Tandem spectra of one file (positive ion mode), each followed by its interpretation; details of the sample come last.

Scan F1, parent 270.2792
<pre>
productMz=57.0701; abundance=486; label=C4H9+
productMz=71.0856; abundance=433; label=C5H11+ (C12H25NO lost)
productMz=97.9818; abundance=42
productMz=158.1538; abundance=281; label=C9H20NO+ (C8H16 lost)
productMz=218.7587; abundance=43
productMz=270.2790; abundance=1000; label=precursor
</pre>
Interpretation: Ion C17H36NO+, likely [M+H]+ of C17H35NO; structure open. Retention 8.6 min.
Structure candidates for C17H35NO [M+H]+, most likely first: N,N-bis(2-ethylhexyl)formamide, CCCCC(CC)CN(C=O)CC(CC)CCCC 0.28; N,N-dioctylformamide, CCCCCCCCN(C=O)CCCCCCCC 0.06; N-octylnonanamide, CCCCCCCCNC(=O)CCCCCCCC 0.04; something else 0.62

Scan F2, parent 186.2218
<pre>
productMz=52.0588; abundance=51
productMz=57.0701; abundance=115; label=C4H9+ (C8H19N lost)
productMz=74.0964; abundance=53; label=C4H12N+ (C8H16 lost)
productMz=93.1310; abundance=45
productMz=130.1589; abundance=176; label=C8H20N+ (C4H8 lost)
productMz=163.9532; abundance=54
productMz=186.2220; abundance=1000; label=precursor
</pre>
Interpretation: The ion is C12H28N+. Likely class: Organonitrogen compounds. Retention 10.0 min.

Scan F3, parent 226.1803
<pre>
productMz=55.0545; abundance=270; label=C4H7+ (C9H17NO2 lost)
productMz=67.0543; abundance=521; label=C5H7+ (C8H17NO2 lost)
productMz=79.0542; abundance=374; label=C6H7+ (C7H17NO2 lost)
productMz=81.0699; abundance=1000; label=C6H9+ (C7H15NO2 lost)
productMz=83.0856; abundance=227; label=C6H11+ (C7H13NO2 lost)
productMz=93.0699; abundance=369; label=C7H9+ (C6H15NO2 lost)
productMz=95.0856; abundance=782; label=C7H11+ (C6H13NO2 lost)
productMz=107.0856; abundance=527; label=C8H11+ (C5H13NO2 lost)
productMz=131.0856; abundance=343; label=C10H11+ (C3H13NO2 lost)
productMz=163.1482; abundance=221; label=C12H19+ (CH5NO2 lost)
productMz=173.1326; abundance=604; label=C13H17+ (2 H2O + NH3 lost)
productMz=191.1433; abundance=194; label=C13H19O+ (H2O + NH3 lost)
productMz=209.1539; abundance=190; label=C13H21O2+ (NH3 lost)
productMz=226.1802; abundance=392; label=precursor
</pre>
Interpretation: The ion is C13H24NO2+. Retention 8.7 min.

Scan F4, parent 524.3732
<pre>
productMz=57.0703; abundance=40; label=C4H9+
productMz=60.0813; abundance=133; label=C3H10N+
productMz=71.0733; abundance=38
productMz=86.0967; abundance=441; label=C5H12N+
productMz=98.9848; abundance=36
productMz=104.1074; abundance=1000; label=C5H14NO+
productMz=125.0004; abundance=249; label=C2H6O4P+
productMz=184.0740; abundance=894; label=C5H15NO4P+
productMz=506.3599; abundance=61; label=C26H53NO6P+ (H2O lost)
productMz=524.3724; abundance=445; label=precursor
</pre>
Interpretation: LPC 18:0, C26H54NO7P, [M+H]+; lysophosphatidylcholine by its class-specific fragments. Retention 8.2 min.

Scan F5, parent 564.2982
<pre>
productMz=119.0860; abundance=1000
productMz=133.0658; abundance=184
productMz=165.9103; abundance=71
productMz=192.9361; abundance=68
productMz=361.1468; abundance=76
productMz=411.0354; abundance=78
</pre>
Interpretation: No annotation. Retention 8.1 min.

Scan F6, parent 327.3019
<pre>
productMz=53.9483; abundance=50
productMz=57.0704; abundance=78; label=C4H9+
productMz=71.0607; abundance=1000; label=C3H7N2+
productMz=72.0447; abundance=808; label=C3H6NO+
productMz=89.0713; abundance=451; label=C3H9N2O+
productMz=103.9875; abundance=62
productMz=168.9536; abundance=74
productMz=210.8811; abundance=63
productMz=210.9465; abundance=67
productMz=244.7323; abundance=64
productMz=282.2804; abundance=293
productMz=327.3039; abundance=101; label=precursor
</pre>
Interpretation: Ion C19H39N2O2+, likely [M+H]+ of C19H38N2O2; structure open. Retention 8.2 min.
Structure candidates for C19H38N2O2 [M+H]+, most likely first: CCCCCCCCCCCCCCCC(=O)NCCNC=O (in silico) 0.07; N-(3-amino-3-oxopropyl)hexadecanamide, CCCCCCCCCCCCCCCC(=O)NCCC(N)=O 0.04; something else 0.89

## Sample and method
Species: Homo sapiens
Acquired on: Q Exactive
Run details: clinical group: cystic fibrosis
Title: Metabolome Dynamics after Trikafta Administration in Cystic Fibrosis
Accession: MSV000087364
